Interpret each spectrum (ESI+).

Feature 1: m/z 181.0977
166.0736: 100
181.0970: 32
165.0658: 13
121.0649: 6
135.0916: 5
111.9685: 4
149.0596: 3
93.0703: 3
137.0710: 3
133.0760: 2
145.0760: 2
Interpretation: Composition C9H13N2O2+; not identified further. Confidence 0.99. Retention time: 152 s.
Assigned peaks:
181.0970 C9H13N2O2+ precursor
166.0736 C8H10N2O2+•
165.0658 C8H9N2O2+ loss of CH4
135.0916 C8H11N2+ loss of CH2O2
121.0649 C8H9O+ loss of CH4N2O

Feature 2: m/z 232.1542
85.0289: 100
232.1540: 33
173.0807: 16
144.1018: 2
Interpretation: Composition C11H22NO4+; not identified further. Confidence 1.00. Retention time: 66 s.
Assigned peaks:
232.1540 C11H22NO4+ precursor
173.0807 C8H13O4+ loss of C3H9N
85.0289 C4H5O2+

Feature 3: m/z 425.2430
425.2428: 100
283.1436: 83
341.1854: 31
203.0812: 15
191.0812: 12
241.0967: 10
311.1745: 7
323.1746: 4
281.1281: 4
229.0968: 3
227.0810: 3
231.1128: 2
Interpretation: Ion C25H33N2O4+, likely [M+H]+ of C25H32N2O4; structure open. Confidence 0.95. Retention time: 231 s.
Assigned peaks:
425.2428 C25H33N2O4+ precursor
341.1854 C20H25N2O3+ loss of C5H8O
323.1746 C20H23N2O2+
311.1745 C19H23N2O2+
283.1436 C17H19N2O2+
281.1281 C17H17N2O2+
241.0967 C14H13N2O2+
203.0812 C11H11N2O2+
191.0812 C10H11N2O2+

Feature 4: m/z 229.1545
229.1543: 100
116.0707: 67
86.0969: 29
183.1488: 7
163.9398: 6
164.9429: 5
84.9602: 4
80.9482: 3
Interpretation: Ion C11H21N2O3+, likely [M+H]+ of C11H20N2O3; structure open. Likely class: Carboxylic acids and derivatives. Confidence 0.99. Retention time: 76 s.
Assigned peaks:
229.1543 C11H21N2O3+ precursor
183.1488 C10H19N2O+ loss of CH2O2
116.0707 C5H10NO2+
86.0969 C5H12N+
Ranked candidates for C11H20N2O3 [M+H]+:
H-Ile-Pro-OH, CCC(C)C(N)C(=O)N1CCCC1C(=O)O (0.17)
Leucylproline, CC(C)CC(N)C(=O)N1CCCC1C(=O)O (0.14)
something else (0.69)

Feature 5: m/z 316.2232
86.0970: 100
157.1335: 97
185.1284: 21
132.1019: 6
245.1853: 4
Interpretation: Ion C15H30N3O4+, likely [M+H]+ of C15H29N3O4; structure open. Confidence 0.99. Retention time: 178 s.
Assigned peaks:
185.1284 C9H17N2O2+
157.1335 C8H17N2O+
132.1019 C6H14NO2+
86.0970 C5H12N+
Ranked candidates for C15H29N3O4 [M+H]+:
Ala-Ile-Ile, CCC(C)C(NC(=O)C(NC(=O)C(C)N)C(C)CC)C(=O)O (0.08)
Ala-Ile-Leu, CCC(C)C(NC(=O)C(C)N)C(=O)NC(CC(C)C)C(=O)O (0.06)
Ala-Leu-Ile, CCC(C)C(NC(=O)C(CC(C)C)NC(=O)C(C)N)C(=O)O (0.05)
Ala-Leu-Leu, CC(C)CC(NC(=O)C(CC(C)C)NC(=O)C(C)N)C(=O)O (0.03)
something else (0.78)

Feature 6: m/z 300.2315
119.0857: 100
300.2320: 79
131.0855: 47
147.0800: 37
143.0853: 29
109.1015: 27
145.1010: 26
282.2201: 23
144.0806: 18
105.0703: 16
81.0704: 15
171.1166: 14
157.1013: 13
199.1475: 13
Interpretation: Composition C20H30NO+; not identified further. Confidence 0.96. Retention time: 269 s.
Assigned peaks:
300.2320 C20H30NO+ precursor
199.1475 C15H19+
171.1166 C13H15+
157.1013 C12H13+
147.0800 C10H11O+
145.1010 C11H13+
144.0806 C10H10N+
143.0853 C11H11+
131.0855 C10H11+
119.0857 C9H11+
109.1015 C8H13+
105.0703 C8H9+
81.0704 C6H9+

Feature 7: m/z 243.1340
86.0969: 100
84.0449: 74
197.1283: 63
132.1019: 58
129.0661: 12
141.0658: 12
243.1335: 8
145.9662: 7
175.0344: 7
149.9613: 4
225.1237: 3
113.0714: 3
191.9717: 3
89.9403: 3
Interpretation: Ion C11H19N2O4+, likely [M+H]+ of C11H18N2O4; structure open. Likely class: Carboxylic acids and derivatives. Confidence 0.82. Retention time: 184 s.
Assigned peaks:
243.1335 C11H19N2O4+ precursor
197.1283 C10H17N2O2+ loss of CH2O2
141.0658 C6H9N2O2+
132.1019 C6H14NO2+
129.0661 C5H9N2O2+
86.0969 C5H12N+
84.0449 C4H6NO+
Ranked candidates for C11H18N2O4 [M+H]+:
3-(5-butan-2-yl-3,6-dioxopiperazin-2-yl)propanoic acid, CCC(C)C1NC(=O)C(CCC(=O)O)NC1=O (0.04)
PyroglutamylIsoleucine, CCC(C)C(NC(=O)C1CCC(=O)N1)C(=O)O (0.04)
Pyroglutamylleucine, CC(C)CC(NC(=O)C1CCC(=O)N1)C(=O)O (0.04)
something else (0.88)

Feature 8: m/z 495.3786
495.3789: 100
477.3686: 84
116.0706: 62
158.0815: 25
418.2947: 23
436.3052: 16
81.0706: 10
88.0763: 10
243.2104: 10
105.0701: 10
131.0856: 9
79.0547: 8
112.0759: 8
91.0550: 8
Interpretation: Tentative composition C28H51N2O5+. Confidence 0.62. Retention time: 249 s.
Assigned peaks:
495.3789 C28H51N2O5+ precursor
477.3686 C28H49N2O4+ loss of H2O
436.3052 C25H42NO5+ loss of C3H9N
418.2947 C25H40NO4+ loss of C3H11NO
243.2104 C18H27+
158.0815 C7H12NO3+
131.0856 C10H11+
116.0706 C5H10NO2+
112.0759 C6H10NO+
105.0701 C8H9+
91.0550 C7H7+
88.0763 C4H10NO+
81.0706 C6H9+
79.0547 C6H7+

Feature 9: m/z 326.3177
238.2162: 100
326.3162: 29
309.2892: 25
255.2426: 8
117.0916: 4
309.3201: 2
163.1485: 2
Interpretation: Ion C19H40N3O+, likely [M+H]+ of C19H39N3O; structure open. Likely class: Carboximidic acids and derivatives. Confidence 0.98. Retention time: 222 s.
Assigned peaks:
326.3162 C19H40N3O+ precursor
309.2892 C19H37N2O+ loss of NH3
255.2426 C15H31N2O+ loss of C4H9N
238.2162 C15H28NO+ loss of C4H12N2

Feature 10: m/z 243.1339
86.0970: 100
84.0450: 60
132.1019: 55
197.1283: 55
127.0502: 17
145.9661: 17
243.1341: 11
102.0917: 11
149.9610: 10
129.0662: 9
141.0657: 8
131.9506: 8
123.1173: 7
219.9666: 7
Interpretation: Composition C11H19N2O4+; not identified further. Likely class: Carboxylic acids and derivatives. Confidence 1.00. Retention time: 70 s.
Assigned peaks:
243.1341 C11H19N2O4+ precursor
197.1283 C10H17N2O2+ loss of CH2O2
141.0657 C6H9N2O2+
132.1019 C6H14NO2+
129.0662 C5H9N2O2+
127.0502 C5H7N2O2+
123.1173 C9H15+
102.0917 C5H12NO+
86.0970 C5H12N+
84.0450 C4H6NO+
Ranked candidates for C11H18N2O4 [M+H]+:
Pyroglutamylleucine, CC(C)CC(NC(=O)C1CCC(=O)N1)C(=O)O (0.22)
CC(C)CC1NC(=O)C(CCC(=O)O)NC1=O (0.06)
PyroglutamylIsoleucine, CCC(C)C(NC(=O)C1CCC(=O)N1)C(=O)O (0.03)
something else (0.69)

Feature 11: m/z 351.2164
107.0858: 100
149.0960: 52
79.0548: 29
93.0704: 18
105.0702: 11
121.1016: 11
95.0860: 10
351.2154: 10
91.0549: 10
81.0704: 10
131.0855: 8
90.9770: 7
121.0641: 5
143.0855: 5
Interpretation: Composition C20H31O5+; not identified further. Confidence 0.90. Retention time: 239 s.
Assigned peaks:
351.2154 C20H31O5+ precursor
149.0960 C10H13O+
143.0855 C11H11+
131.0855 C10H11+
121.1016 C9H13+
121.0641 C8H9O+
107.0858 C8H11+
105.0702 C8H9+
95.0860 C7H11+
93.0704 C7H9+
91.0549 C7H7+
81.0704 C6H9+
79.0548 C6H7+

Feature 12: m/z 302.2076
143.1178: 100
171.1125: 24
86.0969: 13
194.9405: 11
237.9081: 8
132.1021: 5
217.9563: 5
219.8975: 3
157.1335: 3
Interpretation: Ion C14H28N3O4+, likely [M+H]+ of C14H27N3O4; structure open. Confidence 0.96. Retention time: 157 s.
Assigned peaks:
171.1125 C8H15N2O2+
143.1178 C7H15N2O+
132.1021 C6H14NO2+
86.0969 C5H12N+
Ranked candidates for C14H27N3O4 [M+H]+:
Ala-Val-Leu, CC(C)CC(NC(=O)C(NC(=O)C(C)N)C(C)C)C(=O)O (0.09)
Ala-Val-Ile, CCC(C)C(NC(=O)C(NC(=O)C(C)N)C(C)C)C(=O)O (0.06)
something else (0.85)

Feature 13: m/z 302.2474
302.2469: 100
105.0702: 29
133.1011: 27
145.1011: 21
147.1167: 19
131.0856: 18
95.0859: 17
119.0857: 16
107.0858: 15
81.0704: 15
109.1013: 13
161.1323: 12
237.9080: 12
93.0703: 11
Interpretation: Composition C20H32NO+; not identified further. Confidence 0.98. Retention time: 262 s.
Assigned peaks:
302.2469 C20H32NO+ precursor
161.1323 C12H17+
147.1167 C11H15+
145.1011 C11H13+
133.1011 C10H13+
131.0856 C10H11+
119.0857 C9H11+
109.1013 C8H13+
107.0858 C8H11+
105.0702 C8H9+
95.0859 C7H11+
93.0703 C7H9+
81.0704 C6H9+
Ranked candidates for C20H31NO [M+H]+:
C=CC1(C)CC=C2C(CCC3C(C)(C(N)=O)CCCC23C)C1 (0.08)
2-heptadeca-1,3,5,7-tetraenyl-4,5-dihydro-1,3-oxazole, CCCCCCCCCC=CC=CC=CC=CC1=NCCO1 (0.03)
something else (0.89)

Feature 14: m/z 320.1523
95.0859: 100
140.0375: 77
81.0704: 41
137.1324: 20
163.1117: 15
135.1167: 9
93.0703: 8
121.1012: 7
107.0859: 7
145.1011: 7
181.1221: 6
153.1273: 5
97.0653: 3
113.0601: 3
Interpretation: Composition C14H26NO5S+; not identified further. Confidence 0.91. Retention time: 230 s.
Assigned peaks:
181.1221 C11H17O2+
163.1117 C11H15O+
153.1273 C10H17O+
145.1011 C11H13+
140.0375 C3H10NO3S+
137.1324 C10H17+
135.1167 C10H15+
121.1012 C9H13+
107.0859 C8H11+
95.0859 C7H11+
93.0703 C7H9+
81.0704 C6H9+

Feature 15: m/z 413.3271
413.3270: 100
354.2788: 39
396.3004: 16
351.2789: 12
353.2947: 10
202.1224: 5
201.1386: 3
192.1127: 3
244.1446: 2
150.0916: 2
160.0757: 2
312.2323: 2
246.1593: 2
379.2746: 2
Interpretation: Composition C25H41N4O+; not identified further. Confidence 0.97. Retention time: 272 s.
Assigned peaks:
413.3270 C25H41N4O+ precursor
396.3004 C25H38N3O+ loss of NH3
354.2788 C24H36NO+ loss of CH5N3
353.2947 C24H37N2+ loss of CH4N2O
351.2789 C24H35N2+ loss of CH6N2O
312.2323 C21H30NO+
244.1446 C14H18N3O+
202.1224 C13H16NO+
201.1386 C13H17N2+
192.1127 C10H14N3O+
160.0757 C10H10NO+
150.0916 C9H12NO+

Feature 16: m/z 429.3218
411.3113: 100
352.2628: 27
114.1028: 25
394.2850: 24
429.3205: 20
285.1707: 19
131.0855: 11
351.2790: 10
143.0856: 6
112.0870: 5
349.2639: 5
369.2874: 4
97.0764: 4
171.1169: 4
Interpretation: Composition C25H41N4O2+; not identified further. Confidence 0.97. Retention time: 263 s.
Assigned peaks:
429.3205 C25H41N4O2+ precursor
411.3113 C25H39N4O+ loss of H2O
394.2850 C25H36N3O+ loss of H2O + NH3
352.2628 C24H34NO+ loss of CH7N3O
351.2790 C24H35N2+ loss of CH6N2O2
349.2639 C24H33N2+ loss of CH8N2O2
285.1707 C16H21N4O+
171.1169 C13H15+
143.0856 C11H11+
131.0855 C10H11+
114.1028 C5H12N3+
112.0870 C5H10N3+
97.0764 C5H9N2+

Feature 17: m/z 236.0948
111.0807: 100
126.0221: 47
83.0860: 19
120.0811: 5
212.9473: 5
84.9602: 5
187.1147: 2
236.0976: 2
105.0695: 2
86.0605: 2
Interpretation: Composition C9H18NO4S+; not identified further. Likely class: Fatty Acyls. Confidence 0.97. Retention time: 235 s.
Assigned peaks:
236.0976 C9H18NO4S+ precursor
126.0221 C2H8NO3S+
120.0811 C8H10N+
111.0807 C7H11O+
83.0860 C6H11+

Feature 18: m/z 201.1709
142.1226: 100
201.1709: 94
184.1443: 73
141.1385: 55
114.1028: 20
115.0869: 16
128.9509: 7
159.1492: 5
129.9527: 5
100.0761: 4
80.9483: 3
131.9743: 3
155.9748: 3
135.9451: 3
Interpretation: Ion C9H21N4O+, likely [M+H]+ of C9H20N4O; structure open. Likely class: Carboxylic acids and derivatives. Confidence 0.97. Retention time: 60 s.
Assigned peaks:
201.1709 C9H21N4O+ precursor
184.1443 C9H18N3O+ loss of NH3
159.1492 C8H19N2O+ loss of CH2N2
142.1226 C8H16NO+ loss of CH5N3
141.1385 C8H17N2+ loss of CH4N2O
115.0869 C5H11N2O+ loss of C4H10N2
114.1028 C5H12N3+ loss of C4H9NO
100.0761 C5H10NO+
Ranked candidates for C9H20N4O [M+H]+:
N-[4-(diaminomethylideneamino)butyl]butanamide, CCCC(=O)NCCCCNC(=N)N (0.20)
something else (0.80)

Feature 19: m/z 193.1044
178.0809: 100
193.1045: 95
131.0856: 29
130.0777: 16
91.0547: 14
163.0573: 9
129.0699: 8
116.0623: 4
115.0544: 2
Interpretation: Composition C12H17S+; not identified further. Confidence 1.00. Retention time: 193 s.
Assigned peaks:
193.1045 C12H17S+ precursor
178.0809 C11H14S+•
163.0573 C10H11S+ loss of C2H6
131.0856 C10H11+ loss of C2H6S
130.0777 C10H10+•
129.0699 C10H9+ loss of C2H8S
91.0547 C7H7+

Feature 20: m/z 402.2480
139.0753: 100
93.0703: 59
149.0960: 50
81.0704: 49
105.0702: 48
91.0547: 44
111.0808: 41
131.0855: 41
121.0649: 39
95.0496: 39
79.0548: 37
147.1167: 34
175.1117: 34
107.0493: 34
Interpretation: Ion C20H36NO7+, likely [M+NH4]+ of C20H32O7; structure open. Confidence 0.98. Retention time: 210 s.
Assigned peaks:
175.1117 C12H15O+
149.0960 C10H13O+
147.1167 C11H15+
139.0753 C8H11O2+
131.0855 C10H11+
121.0649 C8H9O+
111.0808 C7H11O+
107.0493 C7H7O+
105.0702 C8H9+
95.0496 C6H7O+
93.0703 C7H9+
91.0547 C7H7+
81.0704 C6H9+
79.0548 C6H7+

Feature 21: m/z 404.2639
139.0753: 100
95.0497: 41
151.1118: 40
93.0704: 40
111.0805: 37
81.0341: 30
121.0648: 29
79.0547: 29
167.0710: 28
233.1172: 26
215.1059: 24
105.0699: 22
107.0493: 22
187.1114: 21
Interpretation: Ion C20H38NO7+, likely [M+NH4]+ of C20H34O7; structure open. Confidence 0.93. Retention time: 221 s.
Assigned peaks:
215.1059 C14H15O2+
187.1114 C13H15O+
167.0710 C9H11O3+
151.1118 C10H15O+
139.0753 C8H11O2+
121.0648 C8H9O+
111.0805 C7H11O+
107.0493 C7H7O+
105.0699 C8H9+
95.0497 C6H7O+
93.0704 C7H9+
81.0341 C5H5O+
79.0547 C6H7+

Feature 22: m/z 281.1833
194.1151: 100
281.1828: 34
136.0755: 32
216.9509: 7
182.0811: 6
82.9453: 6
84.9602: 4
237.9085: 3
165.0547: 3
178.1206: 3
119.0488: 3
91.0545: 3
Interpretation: Composition C13H26N2NaO3+; not identified further. Another ion of the same compound would help confirm this. Confidence 0.92. Retention time: 68 s.
Assigned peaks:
281.1828 C13H26N2NaO3+ precursor
194.1151 C9H17NNaO2+ loss of C4H9NO
136.0755 C8H10NO+

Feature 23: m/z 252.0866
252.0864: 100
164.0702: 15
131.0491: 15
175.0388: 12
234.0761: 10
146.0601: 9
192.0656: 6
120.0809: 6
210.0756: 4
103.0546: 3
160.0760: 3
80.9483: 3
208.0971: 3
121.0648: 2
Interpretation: Ion C12H14NO5+, likely [M+H]+ of C12H13NO5; structure open. Confidence 0.95. Retention time: 184 s.
Assigned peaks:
252.0864 C12H14NO5+ precursor
234.0761 C12H12NO4+ loss of H2O
210.0756 C10H12NO4+ loss of C2H2O
208.0971 C11H14NO3+ loss of CO2
192.0656 C10H10NO3+ loss of C2H4O2
175.0388 C10H7O3+ loss of C2H7NO2
164.0702 C9H10NO2+ loss of C3H4O3
160.0760 C10H10NO+ loss of C2H4O4
146.0601 C9H8NO+
131.0491 C9H7O+
121.0648 C8H9O+
120.0809 C8H10N+
103.0546 C8H7+
Ranked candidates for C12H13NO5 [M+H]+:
4-(2-acetamido-2-carboxyethyl)benzoic acid, CC(=O)NC(Cc1ccc(C(=O)O)cc1)C(=O)O (0.23)
something else (0.77)

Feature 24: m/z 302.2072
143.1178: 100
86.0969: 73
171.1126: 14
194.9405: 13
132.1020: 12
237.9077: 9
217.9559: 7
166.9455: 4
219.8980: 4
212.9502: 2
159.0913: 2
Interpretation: Ion C14H28N3O4+, likely [M+H]+ of C14H27N3O4; structure open. Confidence 0.96. Retention time: 179 s.
Assigned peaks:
171.1126 C8H15N2O2+
143.1178 C7H15N2O+
132.1020 C6H14NO2+
86.0969 C5H12N+
Ranked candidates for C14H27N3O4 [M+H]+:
Gly-Ile-Ile, CCC(C)C(NC(=O)C(NC(=O)CN)C(C)CC)C(=O)O (0.17)
Gly-Leu-Ile, CCC(C)C(NC(=O)C(CC(C)C)NC(=O)CN)C(=O)O (0.05)
Gly-Ile-Leu, CCC(C)C(NC(=O)CN)C(=O)NC(CC(C)C)C(=O)O (0.04)
something else (0.74)

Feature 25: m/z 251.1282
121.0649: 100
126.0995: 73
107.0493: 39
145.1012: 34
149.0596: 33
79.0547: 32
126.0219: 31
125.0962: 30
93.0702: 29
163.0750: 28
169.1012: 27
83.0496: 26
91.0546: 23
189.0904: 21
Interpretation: Composition C14H19O4+; not identified further. Confidence 0.99. Retention time: 265 s.
Assigned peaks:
189.0904 C12H13O2+ loss of C2H6O2
169.1012 C13H13+ loss of CH6O4
163.0750 C10H11O2+ loss of C4H8O2
149.0596 C9H9O2+
145.1012 C11H13+
125.0962 C8H13O+
121.0649 C8H9O+
107.0493 C7H7O+
93.0702 C7H9+
91.0546 C7H7+
83.0496 C5H7O+
79.0547 C6H7+

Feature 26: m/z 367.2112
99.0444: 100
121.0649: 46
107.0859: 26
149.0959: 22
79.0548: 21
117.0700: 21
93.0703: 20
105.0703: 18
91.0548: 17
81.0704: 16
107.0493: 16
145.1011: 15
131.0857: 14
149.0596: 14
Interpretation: Ion C20H31O6+, likely [M+H]+ of C20H30O6; structure open. Confidence 0.84. Retention time: 234 s.
Assigned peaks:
149.0959 C10H13O+
149.0596 C9H9O2+
145.1011 C11H13+
131.0857 C10H11+
121.0649 C8H9O+
117.0700 C9H9+
107.0859 C8H11+
107.0493 C7H7O+
105.0703 C8H9+
99.0444 C5H7O2+
93.0703 C7H9+
91.0548 C7H7+
81.0704 C6H9+
79.0548 C6H7+

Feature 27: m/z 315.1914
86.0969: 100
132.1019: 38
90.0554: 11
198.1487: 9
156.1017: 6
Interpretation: Ion C15H27N2O5+, likely [M+H]+ of C15H26N2O5; structure open. Likely class: Carboxylic acids and derivatives. Confidence 0.95. Retention time: 270 s.
Assigned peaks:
198.1487 C11H20NO2+
156.1017 C8H14NO2+
132.1019 C6H14NO2+
90.0554 C3H8NO2+
86.0969 C5H12N+

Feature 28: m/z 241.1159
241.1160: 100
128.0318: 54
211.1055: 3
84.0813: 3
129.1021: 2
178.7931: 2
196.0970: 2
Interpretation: Ion C9H18N2NaO4+, likely [M+Na]+ of C9H18N2O4; structure open. Likely class: Carboxylic acids and derivatives. Confidence 0.99. Retention time: 59 s.
Assigned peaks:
241.1160 C9H18N2NaO4+ precursor
211.1055 C8H16N2NaO3+ loss of CH2O
128.0318 C3H7NNaO3+
84.0813 C5H10N+
Ranked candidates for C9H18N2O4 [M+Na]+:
Serylleucine, CC(C)CC(NC(=O)C(N)CO)C(=O)O (0.04)
Ser-Ile, CCC(C)C(NC(=O)C(N)CO)C(=O)O (0.03)
CCC(C)C(N)C(=O)OC(=O)C(N)CO (0.03)
something else (0.90)

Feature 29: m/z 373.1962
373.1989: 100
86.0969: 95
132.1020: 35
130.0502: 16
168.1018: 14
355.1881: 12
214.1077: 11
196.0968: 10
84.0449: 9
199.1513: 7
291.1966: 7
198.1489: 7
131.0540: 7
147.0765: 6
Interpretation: Composition C17H29N2O7+; not identified further. Likely class: Carboxylic acids and derivatives. Confidence 1.00. Retention time: 244 s.
Assigned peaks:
373.1989 C17H29N2O7+ precursor
355.1881 C17H27N2O6+ loss of H2O
214.1077 C10H16NO4+
198.1489 C11H20NO2+
196.0968 C10H14NO3+
168.1018 C9H14NO2+
147.0765 C5H11N2O3+
132.1020 C6H14NO2+
130.0502 C5H8NO3+
86.0969 C5H12N+
84.0449 C4H6NO+

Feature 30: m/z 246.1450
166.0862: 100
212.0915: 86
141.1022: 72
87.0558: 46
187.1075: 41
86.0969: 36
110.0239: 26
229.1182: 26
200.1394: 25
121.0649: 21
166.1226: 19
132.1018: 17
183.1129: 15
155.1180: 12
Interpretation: Ion C10H20N3O4+, likely [M+H]+ of C10H19N3O4; structure open. Likely class: Carboxylic acids and derivatives. Confidence 0.97. Retention time: 60 s.
Assigned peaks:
229.1182 C10H17N2O4+ loss of NH3
200.1394 C9H18N3O2+ loss of CH2O2
187.1075 C8H15N2O3+ loss of C2H5NO
183.1129 C9H15N2O2+ loss of CH5NO2
166.0862 C9H12NO2+ loss of CH8N2O2
155.1180 C8H15N2O+ loss of C2H5NO3
141.1022 C7H13N2O+
132.1018 C6H14NO2+
121.0649 C8H9O+
110.0239 C5H4NO2+
87.0558 C3H7N2O+
86.0969 C5H12N+
Ranked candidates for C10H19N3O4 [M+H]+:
Asparaginyl-Isoleucine, CCC(C)C(NC(=O)C(N)CC(N)=O)C(=O)O (0.18)
Asn-Leu, CC(C)CC(NC(=O)C(N)CC(N)=O)C(=O)O (0.04)
something else (0.78)

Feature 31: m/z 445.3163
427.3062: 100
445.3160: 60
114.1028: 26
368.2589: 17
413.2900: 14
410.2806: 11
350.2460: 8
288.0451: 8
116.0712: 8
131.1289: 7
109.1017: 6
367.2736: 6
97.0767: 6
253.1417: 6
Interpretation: Tentative composition C25H41N4O3+. Confidence 0.56. Retention time: 238 s.
Assigned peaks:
445.3160 C25H41N4O3+ precursor
427.3062 C25H39N4O2+ loss of H2O
413.2900 C24H37N4O2+ loss of CH4O
410.2806 C25H36N3O2+ loss of H2O + NH3
368.2589 C24H34NO2+ loss of CH7N3O
367.2736 C24H35N2O+ loss of CH6N2O2
131.1289 C5H15N4+
116.0712 C5H10NO2+
114.1028 C5H12N3+
109.1017 C8H13+
97.0767 C5H9N2+

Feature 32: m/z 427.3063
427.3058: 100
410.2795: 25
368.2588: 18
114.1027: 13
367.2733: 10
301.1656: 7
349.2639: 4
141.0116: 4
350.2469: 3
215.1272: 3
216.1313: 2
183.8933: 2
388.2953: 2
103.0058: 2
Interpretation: Tentative composition C25H39N4O2+. Confidence 0.75. Retention time: 237 s.
Assigned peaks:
427.3058 C25H39N4O2+ precursor
410.2795 C25H36N3O2+ loss of NH3
388.2953 C23H38N3O2+ loss of C2HN
368.2588 C24H34NO2+ loss of CH5N3
349.2639 C24H33N2+ loss of CH6N2O2
301.1656 C16H21N4O2+
114.1027 C5H12N3+

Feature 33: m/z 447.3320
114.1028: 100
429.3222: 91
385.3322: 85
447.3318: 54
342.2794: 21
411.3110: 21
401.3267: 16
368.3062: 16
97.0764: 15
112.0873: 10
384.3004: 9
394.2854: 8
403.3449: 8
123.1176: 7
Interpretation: Tentative composition C25H43N4O3+. Confidence 0.89. Retention time: 251 s.
Assigned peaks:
447.3318 C25H43N4O3+ precursor
429.3222 C25H41N4O2+ loss of H2O
411.3110 C25H39N4O+ loss of 2 H2O
403.3449 C24H43N4O+ loss of CO2
401.3267 C24H41N4O+ loss of CH2O2
394.2854 C25H36N3O+ loss of 2 H2O + NH3
385.3322 C24H41N4+ loss of CH2O3
384.3004 C24H38N3O+ loss of CH5NO2
368.3062 C24H38N3+ loss of CH5NO3
342.2794 C23H36NO+
123.1176 C9H15+
114.1028 C5H12N3+
112.0873 C5H10N3+
97.0764 C5H9N2+

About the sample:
Organism: Stachytarpheta cayennensis
Acquired on: Q Exactive
Material: plant
Extract: methanol-water (4:1)
Method: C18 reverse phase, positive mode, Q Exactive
Latitude and longitude as deposited: 21.64 N, 158.07 W
Data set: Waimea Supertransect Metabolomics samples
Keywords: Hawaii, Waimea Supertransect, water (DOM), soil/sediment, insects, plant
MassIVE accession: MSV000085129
